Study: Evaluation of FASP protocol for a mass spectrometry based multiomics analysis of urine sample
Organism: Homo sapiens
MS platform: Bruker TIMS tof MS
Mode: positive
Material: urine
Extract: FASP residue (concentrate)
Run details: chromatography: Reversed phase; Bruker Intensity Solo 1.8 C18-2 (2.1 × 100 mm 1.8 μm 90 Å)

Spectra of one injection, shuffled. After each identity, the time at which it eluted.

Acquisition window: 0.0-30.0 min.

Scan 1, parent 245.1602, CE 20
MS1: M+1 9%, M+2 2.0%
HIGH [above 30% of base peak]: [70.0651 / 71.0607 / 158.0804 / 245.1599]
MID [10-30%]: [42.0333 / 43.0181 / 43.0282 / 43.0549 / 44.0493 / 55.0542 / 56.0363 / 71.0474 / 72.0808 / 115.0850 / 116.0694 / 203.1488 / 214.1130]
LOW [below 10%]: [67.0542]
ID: Likely formula C10H20N4O3 ([M+H]+, ion C10H21N4O3+). Likely class: Carboxylic acids and derivatives. Observed at 4.0 min.
Assigned peaks: 245.1599 C10H21N4O3+ precursor; 203.1488 C8H19N4O2+ loss of C2H2O; 158.0804 C7H12NO3+ loss of C3H9N3; 116.0694 C5H10NO2+; 72.0808 C4H10N+; 71.0607 C3H7N2+; 70.0651 C4H8N+; 67.0542 C5H7+; 55.0542 C4H7+; 44.0493 C2H6N+; 43.0549 C3H7+; 43.0181 C2H3O+; 42.0333 C2H4N+
Possible structures for C10H20N4O3 [M+H]+ (probability): CN=C(NC)NCCCC(NC(C)=O)C(=O)O (in silico): 22%; other: 78%

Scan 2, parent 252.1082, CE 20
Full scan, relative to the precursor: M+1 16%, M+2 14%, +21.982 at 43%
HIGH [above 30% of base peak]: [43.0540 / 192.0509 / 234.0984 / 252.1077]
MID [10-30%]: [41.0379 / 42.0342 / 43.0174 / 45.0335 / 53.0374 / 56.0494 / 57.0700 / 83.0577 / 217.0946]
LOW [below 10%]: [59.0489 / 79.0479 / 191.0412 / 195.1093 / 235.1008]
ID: Best formula C10H13N5O3 as [M+H]+; not identified further. Observed at 4.7 min.
Assigned peaks: 252.1077 C10H14N5O3+ precursor; 234.0984 C10H12N5O2+ loss of H2O; 217.0946 C10H11N5O+•; 192.0509 C7H6N5O2+ loss of C3H8O; 59.0489 C3H7O+; 57.0700 C4H9+; 56.0494 C3H6N+; 45.0335 C2H5O+; 43.0540 C3H7+; 43.0174 C2H3O+; 42.0342 C2H4N+; 41.0379 C3H5+

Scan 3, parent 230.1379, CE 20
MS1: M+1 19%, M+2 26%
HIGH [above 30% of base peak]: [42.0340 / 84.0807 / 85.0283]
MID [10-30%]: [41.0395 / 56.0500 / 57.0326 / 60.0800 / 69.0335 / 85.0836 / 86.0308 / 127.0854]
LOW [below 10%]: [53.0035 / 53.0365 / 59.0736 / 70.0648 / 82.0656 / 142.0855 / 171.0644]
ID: Lipid: CAR 4:1 (C11H19NO4, [M+H]+). Observed at 4.8 min.
Assigned peaks: 171.0644 C8H11O4+ loss of C3H9N; 142.0855 C7H12NO2+ loss of C4H8O2; 85.0283 C4H5O2+; 84.0807 C5H10N+; 82.0656 C5H8N+; 70.0648 C4H8N+; 69.0335 C4H5O+; 60.0800 C3H10N+; 57.0326 C3H5O+; 56.0500 C3H6N+; 42.0340 C2H4N+

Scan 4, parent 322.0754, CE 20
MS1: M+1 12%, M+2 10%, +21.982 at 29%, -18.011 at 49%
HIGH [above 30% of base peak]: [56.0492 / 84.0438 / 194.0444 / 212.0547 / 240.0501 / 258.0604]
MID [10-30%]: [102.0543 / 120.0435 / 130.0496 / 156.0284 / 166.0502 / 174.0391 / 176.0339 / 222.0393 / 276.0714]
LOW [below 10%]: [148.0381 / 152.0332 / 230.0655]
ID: Likely formula C11H15NO10 ([M+H]+, ion C11H16NO10+). Likely class: Carboxylic acids and derivatives. Observed at 3.3 min.
Assigned peaks: 276.0714 C10H14NO8+ loss of CH2O2; 258.0604 C10H12NO7+ loss of CH2O2 + H2O; 240.0501 C10H10NO6+ loss of CH6O4; 230.0655 C9H12NO6+ loss of C2H4O4; 222.0393 C10H8NO5+; 212.0547 C9H10NO5+; 194.0444 C9H8NO4+; 176.0339 C9H6NO3+; 174.0391 C6H8NO5+; 166.0502 C8H8NO3+; 156.0284 C6H6NO4+; 152.0332 C7H6NO3+; 148.0381 C8H6NO2+; 130.0496 C5H8NO3+; 120.0435 C7H6NO+; 102.0543 C4H8NO2+; 84.0438 C4H6NO+; 56.0492 C3H6N+
Possible structures for C11H15NO10 [M+H]+ (probability): O=C(O)CCC(NC(=O)CC(O)(CC(=O)O)C(=O)O)C(=O)O: 30%; O=C(O)CCC(NC(=O)C(O)(CC(=O)O)CC(=O)O)C(=O)O: 23%; NC(CCC(=O)O)C(=O)OC(CC(=O)O)(CC(=O)O)C(=O)O: 5%; other: 42%

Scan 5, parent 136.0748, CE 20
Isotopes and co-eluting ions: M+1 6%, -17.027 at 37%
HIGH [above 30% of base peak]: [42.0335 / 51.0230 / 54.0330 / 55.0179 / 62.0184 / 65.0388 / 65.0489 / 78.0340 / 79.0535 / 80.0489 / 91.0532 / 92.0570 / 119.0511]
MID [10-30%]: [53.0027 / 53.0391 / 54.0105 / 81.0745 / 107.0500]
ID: The ion is C8H10NO+. Observed at 3.1 min.
Assigned peaks: 91.0532 C7H7+ loss of CH3NO; 80.0489 C5H6N+ loss of C3H4O; 79.0535 C6H7+ loss of C2H3NO; 78.0340 C5H4N+ loss of C3H6O; 65.0388 C5H5+ loss of C3H5NO; 55.0179 C3H3O+ loss of C5H7N; 54.0330 C3H4N+ loss of C5H6O; 53.0391 C4H5+ loss of C4H5NO; 53.0027 C3HO+ loss of C5H9N; 51.0230 C4H3+ loss of C4H7NO; 42.0335 C2H4N+ loss of C6H6O

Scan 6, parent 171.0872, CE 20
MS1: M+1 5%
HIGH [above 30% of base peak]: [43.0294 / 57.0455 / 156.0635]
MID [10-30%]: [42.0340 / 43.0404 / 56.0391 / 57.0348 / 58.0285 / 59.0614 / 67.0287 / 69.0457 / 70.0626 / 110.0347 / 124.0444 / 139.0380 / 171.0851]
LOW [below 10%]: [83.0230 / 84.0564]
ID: The ion is C6H11N4O2+. Likely class: Diazines. Observed at 4.3 min.
Assigned peaks: 171.0851 C6H11N4O2+ precursor; 156.0635 C5H8N4O2+•; 139.0380 C5H5N3O2+•; 110.0347 C4H4N3O+ loss of C2H7NO; 67.0287 C3H3N2+; 58.0285 C2H4NO+; 57.0455 C2H5N2+; 42.0340 C2H4N+

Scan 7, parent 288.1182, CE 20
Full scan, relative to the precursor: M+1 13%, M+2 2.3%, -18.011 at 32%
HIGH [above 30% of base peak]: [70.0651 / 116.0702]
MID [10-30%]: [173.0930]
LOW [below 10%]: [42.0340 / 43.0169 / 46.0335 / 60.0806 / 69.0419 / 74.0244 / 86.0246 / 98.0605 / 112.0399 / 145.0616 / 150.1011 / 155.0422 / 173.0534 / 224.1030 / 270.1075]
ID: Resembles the [M+H]+ spectrum of H-Gly-Gly-Pro-OH (NCC(=O)NCC(=O)N1CCCC1C(=O)O, m/z 230.1135); the precursor differs by +C2H2O2. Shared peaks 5, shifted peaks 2. Likely C11H17N3O6, observed as [M+H]+. The link is tentative. Observed at 3.1 min.
Assigned peaks: 116.0702 C5H10NO2+; 70.0651 C4H8N+

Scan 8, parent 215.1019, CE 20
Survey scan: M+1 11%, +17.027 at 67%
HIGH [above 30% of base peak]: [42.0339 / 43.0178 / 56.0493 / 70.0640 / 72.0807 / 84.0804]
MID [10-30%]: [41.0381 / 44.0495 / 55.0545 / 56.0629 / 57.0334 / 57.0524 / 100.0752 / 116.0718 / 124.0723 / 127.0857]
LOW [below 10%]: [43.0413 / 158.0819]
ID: The ion is C9H15N2O4+. Likely class: Carboxylic acids and derivatives. Observed at 4.8 min.
Assigned peaks: 127.0857 C6H11N2O+ loss of C3H4O3; 100.0752 C5H10NO+; 84.0804 C5H10N+; 72.0807 C4H10N+; 70.0640 C4H8N+; 57.0334 C3H5O+; 56.0493 C3H6N+; 55.0545 C4H7+; 44.0495 C2H6N+; 43.0178 C2H3O+; 42.0339 C2H4N+; 41.0381 C3H5+

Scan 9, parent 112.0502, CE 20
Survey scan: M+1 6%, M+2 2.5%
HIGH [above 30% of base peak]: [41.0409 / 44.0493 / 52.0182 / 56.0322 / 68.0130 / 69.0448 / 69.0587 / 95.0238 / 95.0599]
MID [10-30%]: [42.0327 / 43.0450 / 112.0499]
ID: Likely formula C4H5N3O ([M+H]+, ion C4H6N3O+). Observed at 3.8 min.
Assigned peaks: 112.0499 C4H6N3O+ precursor; 95.0238 C4H3N2O+ loss of NH3; 69.0448 C3H5N2+ loss of HNCO; 68.0130 C3H2NO+ loss of CH4N2; 52.0182 C3H2N+ loss of CH4N2O; 44.0493 C2H6N+ loss of C2N2O; 42.0327 C2H4N+ loss of C2H2N2O
Possible structures for C4H5N3O [M+H]+ (probability): Cytosine, N=c1ccnc(O)[nH]1: 29%; other: 71%

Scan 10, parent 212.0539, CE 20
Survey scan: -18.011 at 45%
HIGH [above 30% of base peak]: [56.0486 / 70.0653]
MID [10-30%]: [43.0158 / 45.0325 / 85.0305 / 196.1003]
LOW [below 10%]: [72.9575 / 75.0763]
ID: The ion is C9H10NO5+. Possibly formed in the source. Observed at 3.4 min.
Assigned peaks: 56.0486 C3H6N+; 45.0325 C2H5O+

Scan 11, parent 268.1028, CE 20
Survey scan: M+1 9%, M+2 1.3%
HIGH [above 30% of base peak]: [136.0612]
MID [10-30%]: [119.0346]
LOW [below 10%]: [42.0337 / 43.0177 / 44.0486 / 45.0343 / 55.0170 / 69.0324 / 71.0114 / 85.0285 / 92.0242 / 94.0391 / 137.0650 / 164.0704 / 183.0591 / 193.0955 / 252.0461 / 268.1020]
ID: Adenosine, C10H13N5O4, [M+H]+, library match (level 2). SMILES Nc1ncnc2c1ncn2C1OC(CO)C(O)C1O. Compound class: Nucleosides, nucleotides, and analogues > Purine nucleosides. Observed at 4.5 min.
Assigned peaks: 268.1020 C10H14N5O4+ precursor; 136.0612 C5H6N5+ protonated adenine; 119.0346 C5H3N4+; 94.0391 C4H4N3+; 69.0324 C4H5O+; 55.0170 C3H3O+; 45.0343 C2H5O+

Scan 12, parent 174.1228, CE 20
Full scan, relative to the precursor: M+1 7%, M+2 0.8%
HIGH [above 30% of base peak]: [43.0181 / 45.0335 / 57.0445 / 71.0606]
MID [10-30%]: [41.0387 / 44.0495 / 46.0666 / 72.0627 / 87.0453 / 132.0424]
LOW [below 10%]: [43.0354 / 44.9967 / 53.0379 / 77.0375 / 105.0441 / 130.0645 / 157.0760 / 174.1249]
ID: The ion is C7H16N3O2+. Observed at 4.2 min.
Assigned peaks: 174.1249 C7H16N3O2+ precursor; 77.0375 C6H5+ loss of CH11N3O2; 71.0606 C3H7N2+; 57.0445 C2H5N2+; 53.0379 C4H5+; 45.0335 C2H5O+; 44.9967 CHO2+; 44.0495 C2H6N+; 43.0181 C2H3O+; 41.0387 C3H5+

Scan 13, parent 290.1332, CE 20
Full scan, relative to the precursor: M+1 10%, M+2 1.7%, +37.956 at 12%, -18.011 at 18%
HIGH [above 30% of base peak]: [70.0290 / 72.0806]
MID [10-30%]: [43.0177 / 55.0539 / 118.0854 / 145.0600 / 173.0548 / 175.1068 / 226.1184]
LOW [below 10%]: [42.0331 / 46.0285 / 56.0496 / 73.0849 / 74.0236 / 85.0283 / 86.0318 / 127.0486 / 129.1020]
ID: Likely formula C11H19N3O6 ([M+H]+, ion C11H20N3O6+). Observed at 4.8 min.
Assigned peaks: 226.1184 C10H16N3O3+ loss of CH2O2 + H2O; 175.1068 C7H15N2O3+; 173.0548 C6H9N2O4+; 145.0600 C5H9N2O3+; 129.1020 C6H13N2O+; 118.0854 C5H12NO2+; 74.0236 C2H4NO2+; 72.0806 C4H10N+; 70.0290 C3H4NO+; 56.0496 C3H6N+; 55.0539 C4H7+; 46.0285 CH4NO+; 43.0177 C2H3O+
Possible structures for C11H19N3O6 [M+H]+ (probability): Asp-Gly-Val, CC(C)C(NC(=O)CNC(=O)C(N)CC(=O)O)C(=O)O: 9%; CC(C)C(NC(=O)CNC(=O)CC(N)C(=O)O)C(=O)O (in silico): 5%; other: 86%

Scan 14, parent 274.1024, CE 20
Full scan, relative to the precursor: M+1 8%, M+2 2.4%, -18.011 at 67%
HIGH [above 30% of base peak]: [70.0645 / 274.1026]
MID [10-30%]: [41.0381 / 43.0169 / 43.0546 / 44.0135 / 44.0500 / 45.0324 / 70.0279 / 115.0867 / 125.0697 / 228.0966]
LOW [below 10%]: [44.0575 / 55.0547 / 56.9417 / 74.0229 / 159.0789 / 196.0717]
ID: C10H16N3O6+ fits the precursor and fragments; [M+H]+ of C10H15N3O6. Structure not assigned. Observed at 3.2 min.
Assigned peaks: 274.1026 C10H16N3O6+ precursor; 228.0966 C9H14N3O4+ loss of CH2O2; 196.0717 C8H10N3O3+ loss of C2H6O3; 159.0789 C9H9N3+•; 125.0697 C6H9N2O+; 115.0867 C5H11N2O+; 74.0229 C2H4NO2+; 70.0645 C4H8N+; 70.0279 C3H4NO+; 55.0547 C4H7+; 45.0324 C2H5O+; 44.0500 C2H6N+; 44.0135 CH2NO+; 43.0546 C3H7+; 43.0169 C2H3O+; 41.0381 C3H5+

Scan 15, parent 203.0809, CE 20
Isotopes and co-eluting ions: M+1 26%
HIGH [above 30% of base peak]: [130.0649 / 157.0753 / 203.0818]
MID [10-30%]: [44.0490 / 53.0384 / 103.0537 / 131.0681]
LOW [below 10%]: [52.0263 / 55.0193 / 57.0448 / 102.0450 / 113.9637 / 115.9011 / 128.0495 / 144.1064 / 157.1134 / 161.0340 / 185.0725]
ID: The ion is C11H11N2O2+. Observed at 4.4 min.
Assigned peaks: 203.0818 C11H11N2O2+ precursor; 161.0340 C8H5N2O2+ loss of C3H6; 157.0753 C10H9N2+ loss of CH2O2; 130.0649 C9H8N+ loss of C2H3NO2; 128.0495 C9H6N+ loss of C2H5NO2; 103.0537 C8H7+; 57.0448 C2H5N2+; 53.0384 C4H5+; 44.0490 C2H6N+

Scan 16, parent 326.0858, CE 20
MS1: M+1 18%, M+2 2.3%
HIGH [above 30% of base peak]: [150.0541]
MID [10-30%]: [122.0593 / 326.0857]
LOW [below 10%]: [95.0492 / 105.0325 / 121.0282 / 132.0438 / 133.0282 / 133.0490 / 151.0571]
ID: The ion is C14H16NO8+. Likely class: Organooxygen compounds. Observed at 4.8 min.
Assigned peaks: 326.0857 C14H16NO8+ precursor; 150.0541 C8H8NO2+; 133.0282 C8H5O2+; 132.0438 C8H6NO+; 122.0593 C7H8NO+; 121.0282 C7H5O2+

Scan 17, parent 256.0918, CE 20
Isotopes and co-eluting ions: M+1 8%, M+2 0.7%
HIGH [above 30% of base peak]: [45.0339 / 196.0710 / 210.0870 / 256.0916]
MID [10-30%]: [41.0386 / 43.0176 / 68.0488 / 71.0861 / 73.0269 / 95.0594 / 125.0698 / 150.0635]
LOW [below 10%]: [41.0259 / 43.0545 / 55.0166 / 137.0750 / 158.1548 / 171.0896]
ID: Level 4: C10H13N3O5 | [M+H]+. Observed at 3.4 min.
Assigned peaks: 256.0916 C10H14N3O5+ precursor; 210.0870 C9H12N3O3+ loss of CH2O2; 196.0710 C8H10N3O3+ loss of C2H4O2; 125.0698 C6H9N2O+; 95.0594 C5H7N2+; 71.0861 C5H11+; 68.0488 C4H6N+; 45.0339 C2H5O+; 43.0545 C3H7+; 43.0176 C2H3O+; 41.0386 C3H5+

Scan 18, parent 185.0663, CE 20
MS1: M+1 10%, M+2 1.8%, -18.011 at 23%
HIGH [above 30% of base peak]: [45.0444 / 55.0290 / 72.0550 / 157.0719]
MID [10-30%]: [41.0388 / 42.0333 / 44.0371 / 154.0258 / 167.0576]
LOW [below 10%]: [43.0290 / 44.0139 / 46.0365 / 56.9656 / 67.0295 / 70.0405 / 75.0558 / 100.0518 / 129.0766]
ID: The ion is C6H9N4O3+. Observed at 3.6 min.
Assigned peaks: 157.0719 C5H9N4O2+ loss of CO; 129.0766 C4H9N4O+ loss of C2O2; 75.0558 C2H7N2O+; 67.0295 C3H3N2+; 55.0290 C2H3N2+; 42.0333 C2H4N+; 41.0388 C3H5+

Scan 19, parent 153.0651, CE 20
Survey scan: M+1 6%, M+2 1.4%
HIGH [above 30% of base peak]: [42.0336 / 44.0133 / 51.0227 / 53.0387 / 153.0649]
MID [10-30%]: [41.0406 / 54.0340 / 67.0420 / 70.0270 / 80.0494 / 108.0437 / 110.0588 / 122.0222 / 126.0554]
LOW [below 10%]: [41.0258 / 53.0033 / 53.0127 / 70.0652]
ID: [M+H]+ of C7H8N2O2: N1-Methyl-2-pyridone-5-carboxamide, Cn1cc(C(N)=O)ccc1=O, or an isomer much like it. Likely class: Pyridines and derivatives. Observed at 4.7 min.
Assigned peaks: 153.0649 C7H9N2O2+ precursor; 126.0554 C6H8NO2+ loss of HCN; 122.0222 C6H4NO2+ loss of CH5N; 110.0588 C6H8NO+ loss of HNCO; 108.0437 C6H6NO+ loss of CH3NO; 80.0494 C5H6N+ loss of C2H3NO2; 70.0652 C4H8N+ loss of C3HNO2; 54.0340 C3H4N+ loss of C4H5NO2; 53.0387 C4H5+; 53.0127 C2HN2+; 51.0227 C4H3+; 44.0133 CH2NO+; 42.0336 C2H4N+
Possible structures for C7H8N2O2 [M+H]+ (probability): N1-Methyl-2-pyridone-5-carboxamide, Cn1cc(C(N)=O)ccc1=O: 48%; other: 52%

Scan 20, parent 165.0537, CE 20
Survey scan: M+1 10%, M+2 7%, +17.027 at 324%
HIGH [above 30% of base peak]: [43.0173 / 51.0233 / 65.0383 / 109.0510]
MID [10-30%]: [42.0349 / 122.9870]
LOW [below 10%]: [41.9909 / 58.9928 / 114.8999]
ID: The ion is C9H9O3+. Observed at 4.3 min.
Assigned peaks: 65.0383 C5H5+; 51.0233 C4H3+; 43.0173 C2H3O+

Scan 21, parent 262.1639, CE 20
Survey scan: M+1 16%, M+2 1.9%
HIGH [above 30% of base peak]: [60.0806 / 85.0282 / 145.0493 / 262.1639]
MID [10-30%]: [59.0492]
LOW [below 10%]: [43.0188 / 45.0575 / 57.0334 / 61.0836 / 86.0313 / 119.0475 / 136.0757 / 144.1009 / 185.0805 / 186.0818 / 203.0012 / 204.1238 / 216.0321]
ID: Level 3: CAR 5:0;O | C12H23NO5 | [M+H]+. Observed at 4.6 min.
Assigned peaks: 262.1639 C12H24NO5+ precursor; 185.0805 C9H13O4+ loss of C3H11NO; 145.0493 C6H9O4+; 144.1009 C7H14NO2+; 136.0757 C8H10NO+; 85.0282 C4H5O2+; 60.0806 C3H10N+; 59.0492 C3H7O+; 57.0334 C3H5O+

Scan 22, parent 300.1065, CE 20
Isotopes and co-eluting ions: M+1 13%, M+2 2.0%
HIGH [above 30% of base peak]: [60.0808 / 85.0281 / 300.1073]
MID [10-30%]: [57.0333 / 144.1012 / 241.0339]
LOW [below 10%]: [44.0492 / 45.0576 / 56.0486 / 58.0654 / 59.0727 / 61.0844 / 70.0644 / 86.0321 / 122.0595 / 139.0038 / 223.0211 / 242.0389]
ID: Likely formula C13H17NO7 ([M+H]+, ion C13H18NO7+). Observed at 4.4 min.
Assigned peaks: 300.1073 C13H18NO7+ precursor; 241.0339 C10H9O7+ loss of C3H9N; 144.1012 C7H14NO2+; 85.0281 C4H5O2+; 60.0808 C3H10N+; 58.0654 C3H8N+; 57.0333 C3H5O+

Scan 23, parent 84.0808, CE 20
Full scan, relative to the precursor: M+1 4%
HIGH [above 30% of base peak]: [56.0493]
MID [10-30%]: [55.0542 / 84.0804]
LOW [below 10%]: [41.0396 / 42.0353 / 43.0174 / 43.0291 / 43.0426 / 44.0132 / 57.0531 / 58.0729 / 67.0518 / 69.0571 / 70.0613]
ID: The ion is C5H10N+. Possibly formed in the source. Observed at 4.8 min.
Assigned peaks: 84.0804 C5H10N+ precursor; 56.0493 C3H6N+ loss of C2H4; 55.0542 C4H7+ loss of CH3N

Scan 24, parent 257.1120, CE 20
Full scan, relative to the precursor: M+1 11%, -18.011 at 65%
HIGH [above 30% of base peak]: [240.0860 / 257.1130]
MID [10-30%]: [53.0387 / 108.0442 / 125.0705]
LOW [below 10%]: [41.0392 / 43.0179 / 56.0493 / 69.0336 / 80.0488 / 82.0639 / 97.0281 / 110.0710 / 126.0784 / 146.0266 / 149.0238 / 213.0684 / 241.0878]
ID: Ion formula probably C11H17N2O5+. Observed at 4.7 min.
Assigned peaks: 257.1130 C11H17N2O5+ precursor; 240.0860 C11H14NO5+ loss of NH3; 125.0705 C6H9N2O+; 108.0442 C6H6NO+; 97.0281 C5H5O2+; 82.0639 C5H8N+; 80.0488 C5H6N+; 69.0336 C4H5O+; 56.0493 C3H6N+; 53.0387 C4H5+; 43.0179 C2H3O+; 41.0392 C3H5+
Possible structures for C11H16N2O5 [M+H]+ (probability): 1-(beta-Ribofuranosyl)-1,4-dihydronicotinamide, NC(=O)C1=CN(C2OC(CO)C(O)C2O)C=CC1: 47%; other: 53%

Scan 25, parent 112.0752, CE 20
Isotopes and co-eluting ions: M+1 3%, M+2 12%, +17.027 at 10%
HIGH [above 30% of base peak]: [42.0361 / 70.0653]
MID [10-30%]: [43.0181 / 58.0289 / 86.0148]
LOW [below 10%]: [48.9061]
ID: The ion is C6H10NO+. Possibly formed in the source. Observed at 4.7 min.
Assigned peaks: 70.0653 C4H8N+ loss of C2H2O; 58.0289 C2H4NO+ loss of C4H6; 43.0181 C2H3O+ loss of C4H7N

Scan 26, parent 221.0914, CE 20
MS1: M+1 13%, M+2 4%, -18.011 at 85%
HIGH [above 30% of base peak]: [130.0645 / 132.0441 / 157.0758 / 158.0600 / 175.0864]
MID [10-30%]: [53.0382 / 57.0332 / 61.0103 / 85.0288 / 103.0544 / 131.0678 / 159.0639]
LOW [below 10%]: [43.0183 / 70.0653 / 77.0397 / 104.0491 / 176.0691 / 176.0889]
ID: The ion is C11H13N2O3+. Likely class: Indoles and derivatives. Observed at 4.4 min.
Assigned peaks: 176.0691 C10H10NO2+ loss of CH3NO; 175.0864 C10H11N2O+ loss of CH2O2; 158.0600 C10H8NO+ loss of CH5NO2; 157.0758 C10H9N2+ loss of CH2O2 + H2O; 132.0441 C8H6NO+ loss of C3H7NO2; 130.0645 C9H8N+ loss of C2H5NO3; 104.0491 C7H6N+; 103.0544 C8H7+; 85.0288 C4H5O2+; 70.0653 C4H8N+; 57.0332 C3H5O+; 53.0382 C4H5+; 43.0183 C2H3O+
